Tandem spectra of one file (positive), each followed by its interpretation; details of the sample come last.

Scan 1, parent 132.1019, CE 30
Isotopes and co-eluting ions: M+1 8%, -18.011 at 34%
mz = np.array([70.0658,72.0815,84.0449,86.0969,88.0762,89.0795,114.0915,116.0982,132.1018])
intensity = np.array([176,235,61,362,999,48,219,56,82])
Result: Ion C6H14NO2+, likely [M+H]+ of C6H13NO2; structure open. Elutes at 1.0 min.
Peak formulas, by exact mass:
  132.1018 C6H14NO2+ (precursor)
  114.0915 C6H12NO+ (H2O lost)
  88.0762 C4H10NO+ (C2H4O lost)
  86.0969 C5H12N+ (CH2O2 lost)
  84.0449 C4H6NO+ (C2H8O lost)
  72.0815 C4H10N+ (C2H4O2 lost)
  70.0658 C4H8N+ (C2H6O2 lost)
Chance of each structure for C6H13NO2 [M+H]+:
  4-(2-Hydroxyethyl)morpholine, OCCN1CCOCC1, p=17%
  not listed, p=83%

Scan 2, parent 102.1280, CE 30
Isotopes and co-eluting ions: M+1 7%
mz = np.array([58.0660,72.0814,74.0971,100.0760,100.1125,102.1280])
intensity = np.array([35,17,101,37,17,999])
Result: Ion C6H16N+, likely [M+H]+ of C6H15N; structure open. Likely class: Organonitrogen compounds. Elutes at 1.0 min.
Peak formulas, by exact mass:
  102.1280 C6H16N+ (precursor)
  74.0971 C4H12N+ (C2H4 lost)
  72.0814 C4H10N+ (C2H6 lost)
  58.0660 C3H8N+ (C3H8 lost)
Chance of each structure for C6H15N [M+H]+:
  Triethylamine, CCN(CC)CC, p=41%
  hexylamine, CCCCCCN, p=22%
  methanidyl(pentan-2-yl)azanium, [CH2-][NH2+]C(C)CCC, p=4%
  not listed, p=33%

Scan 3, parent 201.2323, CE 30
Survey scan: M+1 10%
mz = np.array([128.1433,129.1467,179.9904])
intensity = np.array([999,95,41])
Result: Ion C12H29N2+, likely [M+H]+ of C12H28N2; structure open. Elutes at 1.1 min.
Peak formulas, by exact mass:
  128.1433 C8H18N+ (C4H11N lost)
Chance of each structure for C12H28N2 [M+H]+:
  N,N,N',N'-tetraethylbutane-1,4-diamine, CCN(CC)CCCCN(CC)CC, p=41%
  not listed, p=59%

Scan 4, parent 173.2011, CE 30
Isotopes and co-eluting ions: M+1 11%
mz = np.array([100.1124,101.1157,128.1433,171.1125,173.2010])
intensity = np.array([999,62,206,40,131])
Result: Ion C10H25N2+, likely [M+H]+ of C10H24N2; structure open. Likely class: Organonitrogen compounds. Elutes at 1.1 min.
Peak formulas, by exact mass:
  173.2010 C10H25N2+ (precursor)
  128.1433 C8H18N+ (C2H7N lost)
  100.1124 C6H14N+ (C4H11N lost)
Chance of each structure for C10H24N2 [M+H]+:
  1-N,1-N,3-N-triethylbutane-1,3-diamine, CCNC(C)CCN(CC)CC, p=14%
  not listed, p=86%

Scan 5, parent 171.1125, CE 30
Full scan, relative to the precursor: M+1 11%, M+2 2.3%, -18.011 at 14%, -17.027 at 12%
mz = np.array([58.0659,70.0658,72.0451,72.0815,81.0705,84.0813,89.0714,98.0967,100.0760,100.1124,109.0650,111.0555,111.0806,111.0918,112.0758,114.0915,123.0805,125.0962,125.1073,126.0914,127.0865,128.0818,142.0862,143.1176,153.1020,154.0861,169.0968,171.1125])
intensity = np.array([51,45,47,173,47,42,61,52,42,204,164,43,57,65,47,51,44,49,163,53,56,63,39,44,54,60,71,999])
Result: Composition C8H15N2O2+; not identified further. Elutes at 1.1 min.
Peak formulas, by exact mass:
  171.1125 C8H15N2O2+ (precursor)
  154.0861 C8H12NO2+ (NH3 lost)
  153.1020 C8H13N2O+ (H2O lost)
  143.1176 C7H15N2O+ (CO lost)
  142.0862 C7H12NO2+ (CH3N lost)
  127.0865 C6H11N2O+ (C2H4O lost)
  126.0914 C7H12NO+ (CH3NO lost)
  125.1073 C7H13N2+ (CH2O2 lost)
  114.0915 C6H12NO+ (C2H3NO lost)
  112.0758 C6H10NO+ (C2H5NO lost)
  111.0918 C6H11N2+ (C2H4O2 lost)
  111.0806 C7H11O+ (CH4N2O lost)
  111.0555 C5H7N2O+ (C3H8O lost)
  109.0650 C7H9O+ (CH6N2O lost)
  100.1124 C6H14N+ (C2HNO2 lost)
  100.0760 C5H10NO+ (C3H5NO lost)
  98.0967 C6H12N+ (C2H3NO2 lost)
  89.0714 C3H9N2O+ (C5H6O lost)
  84.0813 C5H10N+ (C3H5NO2 lost)
  81.0705 C6H9+ (C2H6N2O2 lost)
  72.0815 C4H10N+ (C4H5NO2 lost)
  72.0451 C3H6NO+ (C5H9NO lost)
  70.0658 C4H8N+ (C4H7NO2 lost)
  58.0659 C3H8N+ (C5H7NO2 lost)

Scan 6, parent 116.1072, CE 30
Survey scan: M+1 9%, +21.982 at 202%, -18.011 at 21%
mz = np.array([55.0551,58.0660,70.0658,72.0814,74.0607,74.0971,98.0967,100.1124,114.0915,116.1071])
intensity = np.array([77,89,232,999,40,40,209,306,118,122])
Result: Composition C6H14NO+; not identified further. Elutes at 1.1 min.
Peak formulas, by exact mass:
  116.1071 C6H14NO+ (precursor)
  98.0967 C6H12N+ (H2O lost)
  74.0971 C4H12N+ (C2H2O lost)
  74.0607 C3H8NO+ (C3H6 lost)
  72.0814 C4H10N+ (C2H4O lost)
  70.0658 C4H8N+ (C2H6O lost)
  58.0660 C3H8N+ (C3H6O lost)
  55.0551 C4H7+ (C2H7NO lost)

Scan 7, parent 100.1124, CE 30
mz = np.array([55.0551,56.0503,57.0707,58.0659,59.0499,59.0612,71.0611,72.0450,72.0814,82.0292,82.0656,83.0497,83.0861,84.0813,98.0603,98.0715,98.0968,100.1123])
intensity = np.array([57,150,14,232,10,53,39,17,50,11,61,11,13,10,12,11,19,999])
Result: Composition C6H14N+; not identified further. May be an in-source fragment. Elutes at 1.1 min.
Peak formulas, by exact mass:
  100.1123 C6H14N+ (precursor)
  84.0813 C5H10N+ (CH4 lost)
  83.0861 C6H11+ (NH3 lost)
  72.0814 C4H10N+ (C2H4 lost)
  58.0659 C3H8N+ (C3H6 lost)
  57.0707 C4H9+ (C2H5N lost)
  56.0503 C3H6N+ (C3H8 lost)
  55.0551 C4H7+ (C2H7N lost)

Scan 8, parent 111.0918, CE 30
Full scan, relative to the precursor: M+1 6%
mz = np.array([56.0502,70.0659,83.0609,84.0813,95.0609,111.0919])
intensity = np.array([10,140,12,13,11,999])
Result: Composition C6H11N2+; not identified further. Elutes at 1.0 min.
Peak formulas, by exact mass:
  111.0919 C6H11N2+ (precursor)
  95.0609 C5H7N2+ (CH4 lost)
  84.0813 C5H10N+ (HCN lost)
  83.0609 C4H7N2+ (C2H4 lost)
  70.0659 C4H8N+ (C2H3N lost)
  56.0502 C3H6N+ (C3H5N lost)

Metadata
Organism or sample type: Mus musculus gut microbiota
Instrument: Thermo Q Exactive Orbitrap
Study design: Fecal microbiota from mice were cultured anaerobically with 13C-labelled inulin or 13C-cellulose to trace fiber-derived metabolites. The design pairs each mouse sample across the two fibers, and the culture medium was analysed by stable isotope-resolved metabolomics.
Run details: material: culture medium of fecal microbiota; time: 24 h; method: HILIC positive mode; treatment: 13C-inulin; dose: 4 g/L
Dataset: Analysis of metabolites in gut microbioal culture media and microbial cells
